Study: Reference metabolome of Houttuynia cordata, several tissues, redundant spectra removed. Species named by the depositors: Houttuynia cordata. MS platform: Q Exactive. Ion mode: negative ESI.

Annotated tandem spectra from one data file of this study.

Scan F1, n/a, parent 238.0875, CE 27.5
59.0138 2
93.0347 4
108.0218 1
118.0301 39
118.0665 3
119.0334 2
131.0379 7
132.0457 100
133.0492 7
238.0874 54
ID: Composition C15H12NO2-; not identified further.
Annotated peaks: 93.0347 C6H5O-; 118.0301 C7H4NO-; 132.0457 C8H6NO-; 238.0874 C15H12NO2- precursor

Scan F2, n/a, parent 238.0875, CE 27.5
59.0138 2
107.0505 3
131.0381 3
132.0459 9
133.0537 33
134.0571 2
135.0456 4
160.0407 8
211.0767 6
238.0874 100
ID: Composition C15H12NO2-; not identified further.
Annotated peaks: 59.0138 C2H3O2-; 107.0505 C7H7O-; 132.0459 C8H6NO-; 133.0537 C8H7NO-•; 135.0456 C8H7O2-; 160.0407 C9H6NO2-; 211.0767 C14H11O2-; 238.0874 C15H12NO2- precursor

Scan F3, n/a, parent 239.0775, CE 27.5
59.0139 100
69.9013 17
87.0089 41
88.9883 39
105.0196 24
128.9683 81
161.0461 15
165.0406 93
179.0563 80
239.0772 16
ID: Composition C8H15O8-; not identified further.
Annotated peaks: 59.0139 C2H3O2-; 87.0089 C3H3O3-; 88.9883 C2HO4-; 105.0196 C3H5O4-; 161.0461 C6H9O5-; 165.0406 C5H9O6-; 179.0563 C6H11O6-; 239.0772 C8H15O8- precursor

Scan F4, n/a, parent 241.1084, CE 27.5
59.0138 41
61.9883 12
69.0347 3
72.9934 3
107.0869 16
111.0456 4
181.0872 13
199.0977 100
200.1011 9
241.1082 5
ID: Composition C12H17O5-; not identified further.
Annotated peaks: 59.0138 C2H3O2-; 107.0869 C8H11-; 181.0872 C10H13O3-; 199.0977 C10H15O4-; 241.1082 C12H17O5- precursor

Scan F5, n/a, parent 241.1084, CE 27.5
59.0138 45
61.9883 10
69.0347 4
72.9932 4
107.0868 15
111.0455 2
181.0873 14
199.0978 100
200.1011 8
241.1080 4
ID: Composition C12H17O5-; not identified further.
Annotated peaks: 59.0138 C2H3O2-; 72.9932 C2HO3-; 107.0868 C8H11-; 181.0873 C10H13O3-; 199.0978 C10H15O4-; 241.1080 C12H17O5- precursor

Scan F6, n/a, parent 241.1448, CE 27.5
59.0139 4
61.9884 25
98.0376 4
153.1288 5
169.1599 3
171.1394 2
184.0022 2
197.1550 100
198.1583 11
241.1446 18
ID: Composition C13H21O4-; not identified further. Class: Fatty Acyls.
Annotated peaks: 153.1288 C10H17O-; 197.1550 C12H21O2-; 241.1446 C13H21O4- precursor

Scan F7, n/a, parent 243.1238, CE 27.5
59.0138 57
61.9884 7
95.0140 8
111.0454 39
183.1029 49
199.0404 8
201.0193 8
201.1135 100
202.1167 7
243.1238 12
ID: Composition C12H19O5-; not identified further.
Annotated peaks: 59.0138 C2H3O2-; 95.0140 C5H3O2-; 111.0454 C6H7O2-; 183.1029 C10H15O3-; 201.1135 C10H17O4-; 243.1238 C12H19O5- precursor

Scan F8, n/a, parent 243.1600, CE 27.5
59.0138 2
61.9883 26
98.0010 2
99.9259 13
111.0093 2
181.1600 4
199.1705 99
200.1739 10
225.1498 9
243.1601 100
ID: Composition C13H23O4-; not identified further. Class: Fatty Acyls.
Annotated peaks: 199.1705 C12H23O2-; 225.1498 C13H21O3-; 243.1601 C13H23O4- precursor

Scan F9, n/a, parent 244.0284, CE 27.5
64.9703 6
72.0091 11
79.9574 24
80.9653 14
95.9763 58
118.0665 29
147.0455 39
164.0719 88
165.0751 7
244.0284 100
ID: Composition C9H10NO5S-; not identified further. Class: Carboxylic acids and derivatives.
Annotated peaks: 64.9703 HO2S-; 72.0091 C2H2NO2-; 80.9653 HO3S-; 118.0665 C8H8N-; 147.0455 C9H7O2-; 164.0719 C9H10NO2-; 244.0284 C9H10NO5S- precursor

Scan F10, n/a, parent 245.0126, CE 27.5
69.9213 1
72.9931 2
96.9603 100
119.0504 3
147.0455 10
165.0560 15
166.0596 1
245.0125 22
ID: C9H9O6S-; most likely C9H10O6S as [M-H]-. No structure assigned.
Annotated peaks: 96.9603 HO4S-; 147.0455 C9H7O2-; 165.0560 C9H9O3-; 245.0125 C9H9O6S- precursor

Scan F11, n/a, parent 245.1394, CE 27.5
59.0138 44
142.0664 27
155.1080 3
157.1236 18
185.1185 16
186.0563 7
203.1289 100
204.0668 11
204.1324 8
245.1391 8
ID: Composition C12H21O5-; not identified further.
Annotated peaks: 59.0138 C2H3O2-; 157.1236 C9H17O2-; 185.1185 C10H17O3-; 203.1289 C10H19O4-; 245.1391 C12H21O5- precursor

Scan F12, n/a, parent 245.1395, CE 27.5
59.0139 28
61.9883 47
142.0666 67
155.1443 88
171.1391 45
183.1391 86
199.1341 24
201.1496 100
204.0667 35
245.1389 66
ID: Composition C12H21O5-; not identified further.
Annotated peaks: 59.0139 C2H3O2-; 155.1443 C10H19O-; 171.1391 C10H19O2-; 183.1391 C11H19O2-; 199.1341 C11H19O3-; 201.1496 C11H21O3-; 245.1389 C12H21O5- precursor

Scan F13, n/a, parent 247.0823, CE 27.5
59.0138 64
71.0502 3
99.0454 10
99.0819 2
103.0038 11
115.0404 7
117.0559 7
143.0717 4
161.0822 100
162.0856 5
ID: C10H15O7-; most likely C10H16O7 as [M-H]-. No structure assigned.
Annotated peaks: 59.0138 C2H3O2-; 99.0454 C5H7O2-; 103.0038 C3H3O4-; 115.0404 C5H7O3-; 117.0559 C5H9O3-; 161.0822 C7H13O4-

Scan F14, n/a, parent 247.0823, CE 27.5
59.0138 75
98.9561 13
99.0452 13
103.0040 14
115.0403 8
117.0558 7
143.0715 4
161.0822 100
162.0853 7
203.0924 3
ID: C10H15O7-; most likely C10H16O7 as [M-H]-. No structure assigned.
Annotated peaks: 59.0138 C2H3O2-; 99.0452 C5H7O2-; 103.0040 C3H3O4-; 115.0403 C5H7O3-; 117.0558 C5H9O3-; 143.0715 C7H11O3-; 161.0822 C7H13O4-

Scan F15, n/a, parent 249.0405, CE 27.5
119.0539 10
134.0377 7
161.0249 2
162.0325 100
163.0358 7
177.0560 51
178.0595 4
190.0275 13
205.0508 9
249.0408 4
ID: C12H9O6-; most likely C12H10O6 as [M-H]-. No structure assigned.
Annotated peaks: 162.0325 C9H6O3-•; 177.0560 C10H9O3-; 190.0275 C10H6O4-•; 205.0508 C11H9O4-; 249.0408 C12H9O6- precursor

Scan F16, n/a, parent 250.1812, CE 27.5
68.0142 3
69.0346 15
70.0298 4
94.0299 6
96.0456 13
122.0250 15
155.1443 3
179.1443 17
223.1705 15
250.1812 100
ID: C15H24NO2-; most likely C15H25NO2 as [M-H]-. No structure assigned.
Annotated peaks: 68.0142 C3H2NO-; 69.0346 C4H5O-; 70.0298 C3H4NO-; 94.0299 C5H4NO-; 96.0456 C5H6NO-; 122.0250 C6H4NO2-; 155.1443 C10H19O-; 179.1443 C12H19O-; 223.1705 C14H23O2-; 250.1812 C15H24NO2- precursor

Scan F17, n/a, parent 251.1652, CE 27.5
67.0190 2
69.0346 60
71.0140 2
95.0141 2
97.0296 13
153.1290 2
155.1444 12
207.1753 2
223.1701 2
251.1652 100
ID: C15H23O3-; most likely C15H24O3 as [M-H]-. No structure assigned.
Annotated peaks: 67.0190 C4H3O-; 69.0346 C4H5O-; 97.0296 C5H5O2-; 155.1444 C10H19O-; 251.1652 C15H23O3- precursor

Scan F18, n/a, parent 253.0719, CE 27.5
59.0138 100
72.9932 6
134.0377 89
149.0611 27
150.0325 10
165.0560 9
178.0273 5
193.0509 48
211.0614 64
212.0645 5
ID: Composition C12H13O6-; not identified further. Class: Phenylpropanoic acids.
Annotated peaks: 59.0138 C2H3O2-; 72.9932 C2HO3-; 134.0377 C8H6O2-•; 149.0611 C9H9O2-; 150.0325 C8H6O3-•; 165.0560 C9H9O3-; 193.0509 C10H9O4-; 211.0614 C10H11O5-

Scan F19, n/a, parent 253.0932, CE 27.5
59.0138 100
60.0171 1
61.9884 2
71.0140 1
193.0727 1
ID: C9H17O8-; most likely C9H18O8 as [M-H]-. No structure assigned.
Annotated peaks: 59.0138 C2H3O2-

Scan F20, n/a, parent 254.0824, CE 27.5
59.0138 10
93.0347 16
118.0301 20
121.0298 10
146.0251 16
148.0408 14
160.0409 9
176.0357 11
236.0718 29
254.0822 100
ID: Composition C15H12NO3-; not identified further.
Annotated peaks: 59.0138 C2H3O2-; 93.0347 C6H5O-; 118.0301 C7H4NO-; 121.0298 C7H5O2-; 148.0408 C8H6NO2-; 160.0409 C9H6NO2-; 176.0357 C9H6NO3-; 236.0718 C15H10NO2-; 254.0822 C15H12NO3- precursor

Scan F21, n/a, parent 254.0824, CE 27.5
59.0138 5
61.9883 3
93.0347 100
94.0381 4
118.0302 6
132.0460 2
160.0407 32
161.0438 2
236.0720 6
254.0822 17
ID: Composition C15H12NO3-; not identified further.
Annotated peaks: 59.0138 C2H3O2-; 93.0347 C6H5O-; 118.0302 C7H4NO-; 160.0407 C9H6NO2-; 236.0720 C15H10NO2-; 254.0822 C15H12NO3- precursor

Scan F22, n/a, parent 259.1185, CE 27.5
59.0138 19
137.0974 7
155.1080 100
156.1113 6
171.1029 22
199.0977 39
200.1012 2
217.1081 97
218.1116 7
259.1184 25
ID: Composition C12H19O6-; not identified further.
Annotated peaks: 59.0138 C2H3O2-; 137.0974 C9H13O-; 155.1080 C9H15O2-; 171.1029 C9H15O3-; 199.0977 C10H15O4-; 217.1081 C10H17O5-; 259.1184 C12H19O6- precursor

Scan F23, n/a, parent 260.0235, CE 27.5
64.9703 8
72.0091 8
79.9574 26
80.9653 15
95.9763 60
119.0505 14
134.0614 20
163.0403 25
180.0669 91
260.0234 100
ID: Composition C9H10NO6S-; not identified further. Class: Carboxylic acids and derivatives.
Annotated peaks: 64.9703 HO2S-; 72.0091 C2H2NO2-; 80.9653 HO3S-; 119.0505 C8H7O-; 134.0614 C8H8NO-; 163.0403 C9H7O3-; 180.0669 C9H10NO3-; 260.0234 C9H10NO6S- precursor

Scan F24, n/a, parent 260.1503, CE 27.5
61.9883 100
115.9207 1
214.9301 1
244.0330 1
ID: Composition C12H22NO5-; not identified further.

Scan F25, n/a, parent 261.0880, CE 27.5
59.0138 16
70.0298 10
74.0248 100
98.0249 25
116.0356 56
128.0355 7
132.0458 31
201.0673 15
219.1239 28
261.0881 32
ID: Composition C13H13N2O4-; not identified further.
Annotated peaks: 59.0138 C2H3O2-; 70.0298 C3H4NO-; 74.0248 C2H4NO2-; 98.0249 C4H4NO2-; 116.0356 C4H6NO3-; 128.0355 C5H6NO3-; 132.0458 C8H6NO-; 201.0673 C11H9N2O2-; 261.0881 C13H13N2O4- precursor

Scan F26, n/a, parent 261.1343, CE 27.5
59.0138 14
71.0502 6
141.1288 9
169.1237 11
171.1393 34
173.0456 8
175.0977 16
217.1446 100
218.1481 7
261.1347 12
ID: C12H21O6-; most likely C12H22O6 as [M-H]-. No structure assigned.
Annotated peaks: 59.0138 C2H3O2-; 71.0502 C4H7O-; 141.1288 C9H17O-; 169.1237 C10H17O2-; 171.1393 C10H19O2-; 173.0456 C7H9O5-; 175.0977 C8H15O4-; 217.1446 C11H21O4-; 261.1347 C12H21O6- precursor

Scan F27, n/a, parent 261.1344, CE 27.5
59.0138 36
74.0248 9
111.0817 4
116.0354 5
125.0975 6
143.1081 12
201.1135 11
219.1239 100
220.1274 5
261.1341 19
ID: Composition C12H21O6-; not identified further.
Annotated peaks: 59.0138 C2H3O2-; 125.0975 C8H13O-; 143.1081 C8H15O2-; 201.1135 C10H17O4-; 219.1239 C10H19O5-; 261.1341 C12H21O6- precursor

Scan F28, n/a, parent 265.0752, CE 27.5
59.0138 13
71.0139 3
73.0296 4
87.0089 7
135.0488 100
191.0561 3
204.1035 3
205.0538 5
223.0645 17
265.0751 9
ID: C10H17O6S-; most likely C10H18O6S as [M-H]-. No structure assigned.
Annotated peaks: 59.0138 C2H3O2-; 87.0089 C3H3O3-; 135.0488 C5H11O2S-; 205.0538 C8H13O4S-; 223.0645 C8H15O5S-; 265.0751 C10H17O6S- precursor

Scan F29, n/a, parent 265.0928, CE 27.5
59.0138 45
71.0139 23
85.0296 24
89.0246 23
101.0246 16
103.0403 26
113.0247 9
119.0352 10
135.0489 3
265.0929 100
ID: C10H17O8-; most likely C10H18O8 as [M-H]-. No structure assigned. Class: Organooxygen compounds.
Annotated peaks: 59.0138 C2H3O2-; 71.0139 C3H3O2-; 85.0296 C4H5O2-; 89.0246 C3H5O3-; 101.0246 C4H5O3-; 103.0403 C4H7O3-; 113.0247 C5H5O3-; 119.0352 C4H7O4-; 265.0929 C10H17O8- precursor
Candidates for C10H18O8 [M-H]-, with the chance of each: 0.23 CC(C)(OC1OC(CO)C(O)C(O)C1O)C(=O)O; 0.77 not listed

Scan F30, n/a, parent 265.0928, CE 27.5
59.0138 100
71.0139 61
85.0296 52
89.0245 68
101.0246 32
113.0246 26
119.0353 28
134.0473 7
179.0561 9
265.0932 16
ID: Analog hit: 2-methylidene-4-[(2R,3R,4S,5S,6R)-3,4,5-trihydroxy-6-(hydroxymethyl)oxan-2-yl]oxybutanoic acid | C=C(CCOC1OC(CO)C(O)C(O)C1O)C(=O)O | [M-H]- | delta -12.0000 | -C. Likely C10H18O8, observed as [M-H]-.
Annotated peaks: 59.0138 C2H3O2-; 71.0139 C3H3O2-; 85.0296 C4H5O2-; 89.0245 C3H5O3-; 101.0246 C4H5O3-; 113.0246 C5H5O3-; 119.0353 C4H7O4-; 265.0932 C10H17O8- precursor

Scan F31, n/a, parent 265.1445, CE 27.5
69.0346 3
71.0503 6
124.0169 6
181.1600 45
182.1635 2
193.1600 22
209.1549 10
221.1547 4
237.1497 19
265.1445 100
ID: Composition C15H21O4-; not identified further.
Annotated peaks: 69.0346 C4H5O-; 71.0503 C4H7O-; 124.0169 C6H4O3-•; 181.1600 C12H21O-; 193.1600 C13H21O-; 209.1549 C13H21O2-; 221.1547 C14H21O2-; 237.1497 C14H21O3-; 265.1445 C15H21O4- precursor

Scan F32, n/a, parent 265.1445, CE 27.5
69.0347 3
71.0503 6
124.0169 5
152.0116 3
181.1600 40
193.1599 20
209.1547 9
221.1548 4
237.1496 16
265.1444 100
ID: Composition C15H21O4-; not identified further.
Annotated peaks: 69.0347 C4H5O-; 71.0503 C4H7O-; 124.0169 C6H4O3-•; 181.1600 C12H21O-; 193.1599 C13H21O-; 209.1547 C13H21O2-; 221.1548 C14H21O2-; 237.1496 C14H21O3-; 265.1444 C15H21O4- precursor

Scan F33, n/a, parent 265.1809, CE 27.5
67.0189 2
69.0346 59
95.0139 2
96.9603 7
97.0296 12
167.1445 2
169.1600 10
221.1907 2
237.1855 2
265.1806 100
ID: C16H25O3-; most likely C16H26O3 as [M-H]-. No structure assigned.
Annotated peaks: 69.0346 C4H5O-; 97.0296 C5H5O2-; 169.1600 C11H21O-; 265.1806 C16H25O3- precursor
Candidates for C16H26O3 [M-H]-, with the chance of each: 0.07 Ramariolide C, CCCCCCCCCCC(O)C=C1C=CC(=O)O1; 0.05 CCCCCCCCCC=C(O)C(O)=CC=CC=O (in silico); 0.88 not listed

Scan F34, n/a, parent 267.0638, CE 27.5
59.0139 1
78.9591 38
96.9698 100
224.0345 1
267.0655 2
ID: C9H16O7P-; most likely C9H17O7P as [M-H]-. No structure assigned.
Annotated peaks: 78.9591 O3P-; 96.9698 H2O4P-; 267.0655 C9H16O7P- precursor

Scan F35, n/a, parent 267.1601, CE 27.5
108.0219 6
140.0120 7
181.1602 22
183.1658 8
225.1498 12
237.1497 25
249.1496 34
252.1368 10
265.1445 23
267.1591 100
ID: Composition C15H23O4-; not identified further.
Annotated peaks: 108.0219 C6H4O2-•; 140.0120 C6H4O4-•; 181.1602 C12H21O-; 225.1498 C13H21O3-; 237.1497 C14H21O3-; 249.1496 C15H21O3-; 252.1368 C14H20O4-•; 267.1591 C15H23O4- precursor

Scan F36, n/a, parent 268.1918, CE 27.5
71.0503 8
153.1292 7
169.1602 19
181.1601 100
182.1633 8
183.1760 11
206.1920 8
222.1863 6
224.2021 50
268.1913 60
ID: Composition C15H26NO3-; not identified further.
Annotated peaks: 71.0503 C4H7O-; 153.1292 C10H17O-; 169.1602 C11H21O-; 181.1601 C12H21O-; 183.1760 C12H23O-; 206.1920 C14H24N-; 222.1863 C14H24NO-; 224.2021 C14H26NO-; 268.1913 C15H26NO3- precursor

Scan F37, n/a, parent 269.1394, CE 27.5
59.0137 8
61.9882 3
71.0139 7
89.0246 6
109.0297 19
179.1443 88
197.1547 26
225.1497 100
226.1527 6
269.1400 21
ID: C14H21O5-; most likely C14H22O5 as [M-H]-. No structure assigned.
Annotated peaks: 59.0137 C2H3O2-; 71.0139 C3H3O2-; 89.0246 C3H5O3-; 109.0297 C6H5O2-; 179.1443 C12H19O-; 197.1547 C12H21O2-; 225.1497 C13H21O3-; 269.1400 C14H21O5- precursor

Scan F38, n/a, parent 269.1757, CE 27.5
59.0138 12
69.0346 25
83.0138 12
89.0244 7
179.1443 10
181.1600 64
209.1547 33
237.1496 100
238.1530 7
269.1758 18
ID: Composition C15H25O4-; not identified further.
Annotated peaks: 59.0138 C2H3O2-; 69.0346 C4H5O-; 83.0138 C4H3O2-; 89.0244 C3H5O3-; 179.1443 C12H19O-; 181.1600 C12H21O-; 209.1547 C13H21O2-; 237.1496 C14H21O3-; 269.1758 C15H25O4- precursor
